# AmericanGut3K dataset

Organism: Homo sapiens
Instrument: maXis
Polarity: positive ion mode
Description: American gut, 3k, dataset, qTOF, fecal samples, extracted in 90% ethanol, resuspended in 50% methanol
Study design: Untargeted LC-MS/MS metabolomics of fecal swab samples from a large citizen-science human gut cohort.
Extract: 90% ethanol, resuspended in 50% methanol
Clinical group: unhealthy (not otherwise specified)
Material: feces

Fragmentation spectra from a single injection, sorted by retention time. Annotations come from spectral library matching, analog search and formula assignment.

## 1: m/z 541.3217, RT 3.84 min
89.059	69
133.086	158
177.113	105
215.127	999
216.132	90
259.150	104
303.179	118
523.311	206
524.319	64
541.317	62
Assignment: Peaks explained: 523.311 C25H47O11+, 215.127 C11H19O4+. C25H49O12+; most likely C25H48O12 as [M+H]+. No structure assigned.
Chance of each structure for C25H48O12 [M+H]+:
19% O=C(O)CCCCCCCC(=O)OCCOCCOCCOCCOCCOCCOCCOCCO (in silico)
81% none of these

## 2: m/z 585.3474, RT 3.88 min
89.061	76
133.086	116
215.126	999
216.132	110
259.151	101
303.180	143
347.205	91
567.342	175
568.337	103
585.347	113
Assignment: C27H53O13+; most likely C27H52O13 as [M+H]+. No structure assigned.
Chance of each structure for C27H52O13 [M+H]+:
17% O=C(O)CCCCCCCC(=O)OCCOCCOCCOCCOCCOCCOCCOCCOCCO (in silico)
4% O=C(CCCCCCCC(=O)OCCOCCOCCOCCOCCO)OCCOCCOCCOCCO (in silico)
79% none of these

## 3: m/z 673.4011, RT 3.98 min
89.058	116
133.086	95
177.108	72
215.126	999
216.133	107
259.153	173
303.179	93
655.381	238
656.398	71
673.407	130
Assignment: Peaks explained: 259.153 C13H23O5+, 215.126 C11H19O4+. C31H61O15+; most likely C31H60O15 as [M+H]+. No structure assigned.
Chance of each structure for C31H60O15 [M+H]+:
22% O=C(O)CCCCCCCC(=O)OCCOCCOCCOCCOCCOCCOCCOCCOCCOCCOCCO (in silico)
78% none of these

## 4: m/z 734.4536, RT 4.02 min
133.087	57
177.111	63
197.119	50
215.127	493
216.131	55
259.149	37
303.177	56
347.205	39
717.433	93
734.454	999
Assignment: Assigned ions: 303.177 C15H27O6+, 215.127 C11H19O4+, 177.111 C8H17O4+. C33H68NO16+; most likely C33H64O16 as [M+NH4]+. No structure assigned.
Chance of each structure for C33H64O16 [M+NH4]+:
19% O=C(O)CCCCCCCC(=O)OCCOCCOCCOCCOCCOCCOCCOCCOCCOCCOCCOCCO (in silico)
81% none of these

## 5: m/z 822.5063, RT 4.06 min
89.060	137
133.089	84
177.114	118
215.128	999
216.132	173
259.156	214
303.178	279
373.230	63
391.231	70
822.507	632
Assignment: Fragment formulas: 303.178 C15H27O6+, 215.128 C11H19O4+, 89.060 C4H9O2+. The ion is C37H76NO18+.

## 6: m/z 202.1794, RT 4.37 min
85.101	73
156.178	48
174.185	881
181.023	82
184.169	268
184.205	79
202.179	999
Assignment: Fragment formulas: 184.169 C11H22NO+, 174.185 C10H24NO+. C11H24NO2+; most likely C11H23NO2 as [M+H]+. No structure assigned.
Chance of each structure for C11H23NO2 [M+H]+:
18% CCCCCCCCN(C=O)CCO (in silico)
82% none of these

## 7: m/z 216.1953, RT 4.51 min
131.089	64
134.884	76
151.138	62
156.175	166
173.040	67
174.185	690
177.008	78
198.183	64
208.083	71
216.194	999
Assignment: The ion is C12H26NO2+.
Chance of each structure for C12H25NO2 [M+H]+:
8% 4-(hexylamino)butyl acetate, CCCCCCNCCCCOC(C)=O
6% 8-(dimethylamino)octyl acetate, CC(=O)OCCCCCCCCN(C)C
3% CC(=O)NCCCCCCCCCCO (in silico)
83% none of these

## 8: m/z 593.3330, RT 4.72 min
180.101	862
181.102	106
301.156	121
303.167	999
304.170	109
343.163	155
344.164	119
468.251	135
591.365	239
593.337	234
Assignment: Assigned ions: 343.163 C19H23N2O4+, 180.101 C10H14NO2+. C33H45N4O6+; most likely C33H44N4O6 as [M+H]+. No structure assigned. Class: Tetrapyrroles and derivatives.
Chance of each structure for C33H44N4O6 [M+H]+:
47% Urobilinogen, CCC1=C(C)C(Cc2[nH]c(Cc3[nH]c(CC4NC(=O)C(C)=C4CC)c(C)c3CCC(=O)O)c(CCC(=O)O)c2C)NC1=O
14% CCC1=C(C)C(Cc2[nH]c(Cc3[nH]c(CC4NC(=O)C(CC)=C4C)c(C)c3CCC(=O)O)c(CCC(=O)O)c2C)NC1=O
39% none of these

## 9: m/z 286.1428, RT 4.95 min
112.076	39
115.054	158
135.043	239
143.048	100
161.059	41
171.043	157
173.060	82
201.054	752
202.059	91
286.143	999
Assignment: Piperine, C17H19NO3, [M+H]+, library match (level 2). SMILES O=C(C=CC=Cc1ccc2c(c1)OCO2)N1CCCCC1 A positional isomer or stereoisomer could give the same spectrum.

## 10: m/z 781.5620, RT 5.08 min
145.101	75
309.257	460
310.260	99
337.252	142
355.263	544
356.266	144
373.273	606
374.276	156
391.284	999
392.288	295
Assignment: Fragment formulas: 391.284 C24H39O4+, 373.273 C24H37O3+, 355.263 C24H35O2+, 309.257 C23H33+. The ion is C48H77O8+. Class: Steroids and steroid derivatives.

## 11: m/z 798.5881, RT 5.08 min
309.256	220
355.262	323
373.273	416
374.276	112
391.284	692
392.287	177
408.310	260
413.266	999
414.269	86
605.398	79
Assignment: The ion is C48H80NO8+. This ion alone may not settle the call.

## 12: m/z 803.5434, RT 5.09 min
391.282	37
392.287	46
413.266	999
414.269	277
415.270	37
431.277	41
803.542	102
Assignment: The ion is C48H76NaO8+. Class: Steroids and steroid derivatives.

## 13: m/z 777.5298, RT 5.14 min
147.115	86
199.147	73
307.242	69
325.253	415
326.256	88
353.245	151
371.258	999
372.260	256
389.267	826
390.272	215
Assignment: The ion is C48H73O8+. Class: Steroids and steroid derivatives.

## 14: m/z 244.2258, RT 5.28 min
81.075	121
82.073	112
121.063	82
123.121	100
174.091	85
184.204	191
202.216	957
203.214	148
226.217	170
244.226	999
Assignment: Peaks explained: 202.216 C12H28NO+, 184.204 C12H26N+. C14H30NO2+; most likely C14H29NO2 as [M+H]+. No structure assigned. Class: Carboxylic acids and derivatives.
Chance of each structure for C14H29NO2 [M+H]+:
21% CCCCCCCCCCN(CCO)C(C)=O (in silico)
79% none of these

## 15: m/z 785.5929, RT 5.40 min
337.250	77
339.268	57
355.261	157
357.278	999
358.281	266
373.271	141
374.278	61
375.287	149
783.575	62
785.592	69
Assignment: The ion is C48H81O8+. Class: Steroids and steroid derivatives.

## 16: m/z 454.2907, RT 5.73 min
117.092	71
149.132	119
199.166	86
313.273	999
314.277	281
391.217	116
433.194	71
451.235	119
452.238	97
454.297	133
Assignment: LPE 16:0, C21H44NO7P, [M+H]+; lysophosphatidylethanolamine by its class-specific fragments. The spectrum gives chain length, not branching or attachment site.

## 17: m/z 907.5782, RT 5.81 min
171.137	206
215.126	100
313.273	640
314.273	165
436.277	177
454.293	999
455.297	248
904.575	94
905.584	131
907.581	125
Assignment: Peaks explained: 313.273 C19H37O3+, 215.126 C11H19O4+, 171.137 C10H19O2+. The ion is C42H89N2O14P2+. Class: Glycerophospholipids.

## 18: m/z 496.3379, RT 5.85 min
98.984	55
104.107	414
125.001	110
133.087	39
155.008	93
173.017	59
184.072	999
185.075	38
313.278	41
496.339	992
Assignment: Fragment formulas: 184.072 C5H15NO4P+, 104.107 C5H14NO+, 98.984 H4O4P+. Level 3: LPC 16:0 | C24H50NO7P | [M+H]+. Branching and the place of the chain on the backbone are not determined.

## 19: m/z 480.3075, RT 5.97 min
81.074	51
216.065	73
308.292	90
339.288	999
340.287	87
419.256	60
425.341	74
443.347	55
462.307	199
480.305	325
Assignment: Fragment formulas: 339.288 C21H39O3+, 308.292 C20H38NO+. Fragments are those of a lysophosphatidylethanolamine. Mass fits LPE 18:1, C23H46NO7P, as [M+H]+.

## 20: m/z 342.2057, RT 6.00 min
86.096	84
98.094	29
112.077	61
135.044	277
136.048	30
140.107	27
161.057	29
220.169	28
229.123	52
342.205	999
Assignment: Peaks explained: 229.123 C15H17O2+, 220.169 C14H22NO+, 140.107 C8H14NO+, 135.044 C8H7O2+, 86.096 C5H12N+. The ion is C21H28NO3+. Class: Benzodioxoles.

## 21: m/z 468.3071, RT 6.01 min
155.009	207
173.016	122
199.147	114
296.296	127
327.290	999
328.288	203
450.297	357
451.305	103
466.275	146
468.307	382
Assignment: Level 3: LPE 17:0 | C22H46NO7P | [M+H]+.

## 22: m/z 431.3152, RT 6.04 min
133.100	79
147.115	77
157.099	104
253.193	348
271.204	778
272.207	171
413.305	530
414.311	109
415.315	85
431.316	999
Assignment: The ion is C27H43O4+. Class: Steroids and steroid derivatives.

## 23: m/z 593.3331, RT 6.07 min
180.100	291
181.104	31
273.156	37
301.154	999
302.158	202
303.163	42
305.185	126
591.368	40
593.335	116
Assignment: C33H45N4O6+; most likely C33H44N4O6 as [M+H]+. No structure assigned. Class: Tetrapyrroles and derivatives.
Chance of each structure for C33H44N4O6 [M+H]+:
45% Urobilinogen, CCC1=C(C)C(Cc2[nH]c(Cc3[nH]c(CC4NC(=O)C(C)=C4CC)c(C)c3CCC(=O)O)c(CCC(=O)O)c2C)NC1=O
55% none of these

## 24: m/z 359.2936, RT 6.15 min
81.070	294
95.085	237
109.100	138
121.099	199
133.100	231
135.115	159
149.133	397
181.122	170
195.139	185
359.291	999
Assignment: Assigned ions: 149.133 C11H17+, 81.070 C6H9+. The ion is C24H39O2+.

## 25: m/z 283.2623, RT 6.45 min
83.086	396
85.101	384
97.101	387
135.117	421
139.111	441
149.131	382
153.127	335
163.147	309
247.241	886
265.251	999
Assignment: Main product ions: 265.251 C18H33O+, 247.241 C18H31+, 139.111 C9H15O+, 135.117 C10H15+, 97.101 C7H13+, 83.086 C6H11+. The ion is C18H35O2+.

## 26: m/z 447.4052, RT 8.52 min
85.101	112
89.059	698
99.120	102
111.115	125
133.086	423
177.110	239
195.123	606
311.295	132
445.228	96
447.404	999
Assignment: C26H55O5+; most likely C26H54O5 as [M+H]+. No structure assigned.
Chance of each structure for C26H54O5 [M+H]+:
49% 2-[2-[2-(2-octadecoxyethoxy)ethoxy]ethoxy]ethanol, CCCCCCCCCCCCCCCCCCOCCOCCOCCOCCO
51% none of these

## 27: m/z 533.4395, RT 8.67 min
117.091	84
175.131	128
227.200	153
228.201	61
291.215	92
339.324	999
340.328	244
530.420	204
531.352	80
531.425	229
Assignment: Assigned ions: 339.324 C22H43O2+, 291.215 C15H31O5+, 227.200 C14H27O2+. C30H61O7+; most likely C30H60O7 as [M+H]+. No structure assigned.
Chance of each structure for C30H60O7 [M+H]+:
15% CCCCCCCCCCCCCCCCCCCC(=O)OCCOCCOCCOCCOCCO (in silico)
85% none of these

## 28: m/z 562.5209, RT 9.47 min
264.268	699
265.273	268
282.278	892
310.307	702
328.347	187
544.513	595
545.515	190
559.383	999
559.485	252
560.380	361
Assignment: Lipid: Cer 18:1;O2/18:2 (C36H67NO3, [M+H]+).

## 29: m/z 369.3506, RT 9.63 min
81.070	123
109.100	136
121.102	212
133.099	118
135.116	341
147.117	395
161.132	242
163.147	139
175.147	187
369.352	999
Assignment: The ion is C27H45+. Possibly formed in the source.

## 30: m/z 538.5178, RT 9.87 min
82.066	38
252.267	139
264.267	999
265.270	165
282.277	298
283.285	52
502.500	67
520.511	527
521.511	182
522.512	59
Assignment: Peaks explained: 282.277 C18H36NO+, 264.267 C18H34N+. Level 3: Cer 18:1;O2/16:0 | C34H67NO3 | [M+H]+. Double-bond positions are not determined.

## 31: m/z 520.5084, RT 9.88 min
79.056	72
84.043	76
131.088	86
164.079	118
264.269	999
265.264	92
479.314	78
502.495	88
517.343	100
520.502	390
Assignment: The ion is C34H66NO2+. Class: Sphingolipids.
